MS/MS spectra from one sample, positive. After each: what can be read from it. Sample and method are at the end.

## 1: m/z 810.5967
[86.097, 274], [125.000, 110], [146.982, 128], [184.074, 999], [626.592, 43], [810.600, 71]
Likely formula C46H84NO8P ([M+H]+, ion C46H85NO8P+). Observed at 14.7 min.
Assigned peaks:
m/z 810.600 C46H85NO8P+ (precursor)
m/z 626.592 C42H76NO2+
m/z 184.074 C5H15NO4P+
m/z 125.000 C2H6O4P+
m/z 86.097 C5H12N+

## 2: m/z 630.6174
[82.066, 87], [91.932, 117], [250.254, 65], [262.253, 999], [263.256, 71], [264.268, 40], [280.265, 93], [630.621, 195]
The ion is C42H80NO2+. Likely class: Fatty Acyls. Observed at 14.7 min.
Assigned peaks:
m/z 630.621 C42H80NO2+ (precursor)
m/z 280.265 C18H34NO+
m/z 264.268 C18H34N+
m/z 262.253 C18H32N+
m/z 250.254 C17H32N+
m/z 82.066 C5H8N+

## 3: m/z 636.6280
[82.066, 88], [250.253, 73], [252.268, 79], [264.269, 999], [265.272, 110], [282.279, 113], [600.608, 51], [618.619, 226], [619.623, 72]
ceramide; Cer 18:1;O2/23:0; C41H81NO3; [M+H]+. Observed at 14.8 min.
Assigned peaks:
m/z 618.619 C41H80NO2+
m/z 600.608 C41H78NO+
m/z 282.279 C18H36NO+
m/z 264.269 C18H34N+
m/z 252.268 C17H34N+
m/z 250.253 C17H32N+
m/z 82.066 C5H8N+

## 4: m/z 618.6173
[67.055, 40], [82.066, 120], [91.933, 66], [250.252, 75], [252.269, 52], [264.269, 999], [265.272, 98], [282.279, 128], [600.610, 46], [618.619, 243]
The ion is C41H80NO2+. Observed at 14.8 min.
Assigned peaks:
m/z 618.619 C41H80NO2+ (precursor)
m/z 600.610 C41H78NO+
m/z 282.279 C18H36NO+
m/z 264.269 C18H34N+
m/z 252.269 C17H34N+
m/z 82.066 C5H8N+
m/z 67.055 C5H7+

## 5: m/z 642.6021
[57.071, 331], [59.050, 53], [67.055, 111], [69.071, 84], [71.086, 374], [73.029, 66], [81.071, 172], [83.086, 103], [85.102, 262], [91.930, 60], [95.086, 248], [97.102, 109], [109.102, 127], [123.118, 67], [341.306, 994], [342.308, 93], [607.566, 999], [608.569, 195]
diacylglycerol; DG 18:0_18:0; C39H76O5; [M+NH4]+. Observed at 14.9 min.
Assigned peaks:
m/z 607.566 C39H75O4+
m/z 341.306 C21H41O3+
m/z 123.118 C9H15+
m/z 109.102 C8H13+
m/z 97.102 C7H13+
m/z 95.086 C7H11+
m/z 85.102 C6H13+
m/z 83.086 C6H11+
m/z 81.071 C6H9+
m/z 73.029 C3H5O2+
m/z 71.086 C5H11+
m/z 69.071 C5H9+
m/z 67.055 C5H7+
m/z 59.050 C3H7O+
m/z 57.071 C4H9+

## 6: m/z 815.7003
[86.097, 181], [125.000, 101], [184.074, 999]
[M+H]+ of SM 42:1;O2, C47H95N2O6P (rule-based lipid annotation). Observed at 14.9 min.
Assigned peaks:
m/z 184.074 C5H15NO4P+
m/z 125.000 C2H6O4P+
m/z 86.097 C5H12N+

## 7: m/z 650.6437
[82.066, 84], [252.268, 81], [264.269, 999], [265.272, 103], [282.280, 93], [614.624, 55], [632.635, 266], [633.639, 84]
Head-group and chain ions give ceramide: Cer 18:1;O2/24:0, C42H83NO3, [M+H]+. Observed at 15.0 min.
Assigned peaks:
m/z 632.635 C42H82NO2+
m/z 614.624 C42H80NO+
m/z 282.280 C18H36NO+
m/z 264.269 C18H34N+
m/z 252.268 C17H34N+
m/z 82.066 C5H8N+

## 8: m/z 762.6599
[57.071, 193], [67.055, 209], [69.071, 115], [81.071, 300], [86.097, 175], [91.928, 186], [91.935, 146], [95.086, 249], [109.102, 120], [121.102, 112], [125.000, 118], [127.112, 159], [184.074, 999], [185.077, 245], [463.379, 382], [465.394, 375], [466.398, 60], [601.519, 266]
Precursor ion composition C47H88NO6+; no structure assigned. Observed at 15.1 min.
Assigned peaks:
m/z 601.519 C39H69O4+
m/z 465.394 C29H53O4+
m/z 463.379 C29H51O4+
m/z 184.074 C9H12O4+•
m/z 127.112 C8H15O+
m/z 121.102 C9H13+
m/z 109.102 C8H13+
m/z 95.086 C7H11+
m/z 86.097 C5H12N+
m/z 81.071 C6H9+
m/z 69.071 C5H9+
m/z 67.055 C5H7+
m/z 57.071 C4H9+

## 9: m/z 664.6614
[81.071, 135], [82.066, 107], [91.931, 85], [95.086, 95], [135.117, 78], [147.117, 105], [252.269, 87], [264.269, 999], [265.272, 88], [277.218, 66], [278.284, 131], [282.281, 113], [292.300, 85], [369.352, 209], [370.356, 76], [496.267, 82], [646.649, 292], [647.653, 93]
Head-group and chain ions give ceramide: Cer 18:1;O2/25:0, C43H85NO3, [M+H]+. Double-bond positions are not determined. Observed at 15.3 min.
Assigned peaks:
m/z 646.649 C43H84NO2+
m/z 292.300 C20H38N+
m/z 282.281 C18H36NO+
m/z 278.284 C19H36N+
m/z 277.218 C18H29O2+
m/z 264.269 C18H34N+
m/z 252.269 C17H34N+
m/z 147.117 C11H15+
m/z 135.117 C10H15+
m/z 95.086 C7H11+
m/z 82.066 C5H8N+
m/z 81.071 C6H9+

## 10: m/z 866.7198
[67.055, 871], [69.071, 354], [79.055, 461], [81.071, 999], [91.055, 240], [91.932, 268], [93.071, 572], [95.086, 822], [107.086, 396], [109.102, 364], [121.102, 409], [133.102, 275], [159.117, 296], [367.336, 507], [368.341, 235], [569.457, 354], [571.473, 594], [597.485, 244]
The ion is C55H96NO6+. Observed at 15.3 min.
Assigned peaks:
m/z 571.473 C37H63O4+
m/z 569.457 C37H61O4+
m/z 367.336 C27H43+
m/z 159.117 C12H15+
m/z 133.102 C10H13+
m/z 121.102 C9H13+
m/z 109.102 C8H13+
m/z 107.086 C8H11+
m/z 95.086 C7H11+
m/z 93.071 C7H9+
m/z 91.055 C7H7+
m/z 81.071 C6H9+
m/z 79.055 C6H7+
m/z 69.071 C5H9+
m/z 67.055 C5H7+

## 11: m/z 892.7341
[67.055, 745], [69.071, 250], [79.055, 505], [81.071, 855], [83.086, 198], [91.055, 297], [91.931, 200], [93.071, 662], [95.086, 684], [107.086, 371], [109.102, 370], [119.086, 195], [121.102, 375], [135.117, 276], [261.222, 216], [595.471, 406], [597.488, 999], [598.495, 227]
Level 3: TG 54:8 | C57H94O6 | [M+NH4]+. Observed at 15.3 min.
Assigned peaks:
m/z 598.495 C39H66O4+•
m/z 597.488 C39H65O4+
m/z 595.471 C39H63O4+
m/z 261.222 C18H29O+
m/z 135.117 C10H15+
m/z 121.102 C9H13+
m/z 119.086 C9H11+
m/z 109.102 C8H13+
m/z 107.086 C8H11+
m/z 95.086 C7H11+
m/z 93.071 C7H9+
m/z 91.055 C7H7+
m/z 83.086 C6H11+
m/z 81.071 C6H9+
m/z 79.055 C6H7+
m/z 69.071 C5H9+
m/z 67.055 C5H7+

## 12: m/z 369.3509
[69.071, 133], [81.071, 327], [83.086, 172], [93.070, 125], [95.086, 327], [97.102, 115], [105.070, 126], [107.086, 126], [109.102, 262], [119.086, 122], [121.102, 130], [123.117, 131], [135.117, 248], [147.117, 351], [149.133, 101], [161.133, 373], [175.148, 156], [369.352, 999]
The ion is C27H45+. Observed at 15.3 min.
Assigned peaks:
m/z 369.352 C27H45+ (precursor)
m/z 175.148 C13H19+
m/z 161.133 C12H17+
m/z 149.133 C11H17+
m/z 147.117 C11H15+
m/z 135.117 C10H15+
m/z 123.117 C9H15+
m/z 121.102 C9H13+
m/z 119.086 C9H11+
m/z 109.102 C8H13+
m/z 107.086 C8H11+
m/z 105.070 C8H9+
m/z 97.102 C7H13+
m/z 95.086 C7H11+
m/z 93.070 C7H9+
m/z 83.086 C6H11+
m/z 81.071 C6H9+
m/z 69.071 C5H9+

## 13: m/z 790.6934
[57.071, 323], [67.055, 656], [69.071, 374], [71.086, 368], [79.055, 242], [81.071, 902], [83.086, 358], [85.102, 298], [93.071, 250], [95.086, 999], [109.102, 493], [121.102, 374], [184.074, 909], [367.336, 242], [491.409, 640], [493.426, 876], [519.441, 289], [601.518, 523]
Level 4: C49H92NO6+. Observed at 15.5 min.
Assigned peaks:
m/z 601.518 C39H69O4+
m/z 519.441 C33H59O4+
m/z 493.426 C31H57O4+
m/z 491.409 C31H55O4+
m/z 367.336 C27H43+
m/z 184.074 C9H12O4+•
m/z 121.102 C9H13+
m/z 109.102 C8H13+
m/z 95.086 C7H11+
m/z 93.071 C7H9+
m/z 85.102 C6H13+
m/z 83.086 C6H11+
m/z 81.071 C6H9+
m/z 79.055 C6H7+
m/z 71.086 C5H11+
m/z 69.071 C5H9+
m/z 67.055 C5H7+
m/z 57.071 C4H9+

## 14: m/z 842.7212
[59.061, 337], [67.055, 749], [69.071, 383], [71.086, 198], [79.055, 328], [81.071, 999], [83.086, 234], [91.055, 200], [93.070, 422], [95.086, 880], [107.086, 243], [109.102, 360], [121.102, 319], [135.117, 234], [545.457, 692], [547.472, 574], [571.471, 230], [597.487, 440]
Level 3: TG 50:5 | C53H92O6 | [M+NH4]+. Observed at 15.6 min.
Assigned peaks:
m/z 597.487 C39H65O4+
m/z 571.471 C37H63O4+
m/z 547.472 C35H63O4+
m/z 545.457 C35H61O4+
m/z 135.117 C10H15+
m/z 121.102 C9H13+
m/z 109.102 C8H13+
m/z 107.086 C8H11+
m/z 95.086 C7H11+
m/z 93.070 C7H9+
m/z 91.055 C7H7+
m/z 83.086 C6H11+
m/z 81.071 C6H9+
m/z 79.055 C6H7+
m/z 71.086 C5H11+
m/z 69.071 C5H9+
m/z 67.055 C5H7+

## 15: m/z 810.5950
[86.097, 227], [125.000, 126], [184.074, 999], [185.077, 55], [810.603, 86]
Likely formula C46H84NO8P ([M+H]+, ion C46H85NO8P+). Observed at 15.7 min.
Assigned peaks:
m/z 810.603 C46H85NO8P+ (precursor)
m/z 184.074 C5H15NO4P+
m/z 125.000 C2H6O4P+
m/z 86.097 C5H12N+

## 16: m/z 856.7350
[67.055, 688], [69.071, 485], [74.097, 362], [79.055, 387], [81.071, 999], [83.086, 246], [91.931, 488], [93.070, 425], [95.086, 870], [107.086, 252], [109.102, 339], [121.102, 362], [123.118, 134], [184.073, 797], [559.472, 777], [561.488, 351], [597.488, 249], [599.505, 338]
Precursor ion composition C54H98NO6+; no structure assigned. Observed at 15.7 min.
Assigned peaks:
m/z 599.505 C39H67O4+
m/z 597.488 C39H65O4+
m/z 561.488 C36H65O4+
m/z 559.472 C36H63O4+
m/z 184.073 C9H12O4+•
m/z 123.118 C9H15+
m/z 121.102 C9H13+
m/z 109.102 C8H13+
m/z 107.086 C8H11+
m/z 95.086 C7H11+
m/z 93.070 C7H9+
m/z 83.086 C6H11+
m/z 81.071 C6H9+
m/z 79.055 C6H7+
m/z 74.097 C4H12N+
m/z 69.071 C5H9+
m/z 67.055 C5H7+

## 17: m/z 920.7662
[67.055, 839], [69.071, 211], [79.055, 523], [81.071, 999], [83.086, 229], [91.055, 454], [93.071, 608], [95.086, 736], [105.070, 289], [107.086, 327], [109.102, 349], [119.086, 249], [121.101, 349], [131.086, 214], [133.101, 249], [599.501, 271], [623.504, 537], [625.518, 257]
[M+NH4]+ of TG 56:8, C59H98O6 (rule-based lipid annotation). Observed at 15.7 min.
Assigned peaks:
m/z 625.518 C41H69O4+
m/z 623.504 C41H67O4+
m/z 599.501 C39H67O4+
m/z 133.101 C10H13+
m/z 131.086 C10H11+
m/z 121.101 C9H13+
m/z 119.086 C9H11+
m/z 109.102 C8H13+
m/z 107.086 C8H11+
m/z 105.070 C8H9+
m/z 95.086 C7H11+
m/z 93.071 C7H9+
m/z 91.055 C7H7+
m/z 83.086 C6H11+
m/z 81.071 C6H9+
m/z 79.055 C6H7+
m/z 69.071 C5H9+
m/z 67.055 C5H7+

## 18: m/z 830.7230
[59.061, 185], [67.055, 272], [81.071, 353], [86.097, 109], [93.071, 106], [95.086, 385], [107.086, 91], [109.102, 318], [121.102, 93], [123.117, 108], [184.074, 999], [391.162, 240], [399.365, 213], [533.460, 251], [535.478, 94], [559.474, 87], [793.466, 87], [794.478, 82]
Precursor ion composition C52H96NO6+; no structure assigned. Observed at 15.7 min.
Assigned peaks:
m/z 559.474 C36H63O4+
m/z 535.478 C34H63O4+
m/z 533.460 C34H61O4+
m/z 399.365 C28H47O+
m/z 184.074 C9H12O4+•
m/z 123.117 C9H15+
m/z 121.102 C9H13+
m/z 109.102 C8H13+
m/z 107.086 C8H11+
m/z 95.086 C7H11+
m/z 93.071 C7H9+
m/z 86.097 C5H12N+
m/z 81.071 C6H9+
m/z 67.055 C5H7+

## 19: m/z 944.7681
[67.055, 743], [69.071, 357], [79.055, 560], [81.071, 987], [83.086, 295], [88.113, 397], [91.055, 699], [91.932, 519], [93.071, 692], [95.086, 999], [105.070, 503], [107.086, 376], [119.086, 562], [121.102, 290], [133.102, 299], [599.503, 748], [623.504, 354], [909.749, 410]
The ion is C61H102NO6+. Likely class: Glycerolipids. Observed at 15.8 min.
Assigned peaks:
m/z 623.504 C41H67O4+
m/z 599.503 C39H67O4+
m/z 133.102 C10H13+
m/z 121.102 C9H13+
m/z 119.086 C9H11+
m/z 107.086 C8H11+
m/z 105.070 C8H9+
m/z 95.086 C7H11+
m/z 93.071 C7H9+
m/z 91.055 C7H7+
m/z 83.086 C6H11+
m/z 81.071 C6H9+
m/z 79.055 C6H7+
m/z 69.071 C5H9+
m/z 67.055 C5H7+

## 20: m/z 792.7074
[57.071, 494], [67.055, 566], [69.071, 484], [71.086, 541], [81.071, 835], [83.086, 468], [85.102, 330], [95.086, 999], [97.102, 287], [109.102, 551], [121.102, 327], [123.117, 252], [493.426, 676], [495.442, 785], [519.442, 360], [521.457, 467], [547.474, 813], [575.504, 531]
Level 3: TG 46:2 | C49H90O6 | [M+NH4]+. Observed at 15.8 min.
Assigned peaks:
m/z 575.504 C37H67O4+
m/z 547.474 C35H63O4+
m/z 521.457 C33H61O4+
m/z 519.442 C33H59O4+
m/z 495.442 C31H59O4+
m/z 493.426 C31H57O4+
m/z 123.117 C9H15+
m/z 121.102 C9H13+
m/z 109.102 C8H13+
m/z 97.102 C7H13+
m/z 95.086 C7H11+
m/z 85.102 C6H13+
m/z 83.086 C6H11+
m/z 81.071 C6H9+
m/z 71.086 C5H11+
m/z 69.071 C5H9+
m/z 67.055 C5H7+
m/z 57.071 C4H9+

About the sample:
Sample origin: Homo sapiens
Acquired on: Q-Exactive
Preparation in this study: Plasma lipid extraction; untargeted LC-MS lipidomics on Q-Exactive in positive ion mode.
Method: positive mode LC-MS, Q-Exactive
Material: plasma
Clinical group: early-stage lung cancer
Study: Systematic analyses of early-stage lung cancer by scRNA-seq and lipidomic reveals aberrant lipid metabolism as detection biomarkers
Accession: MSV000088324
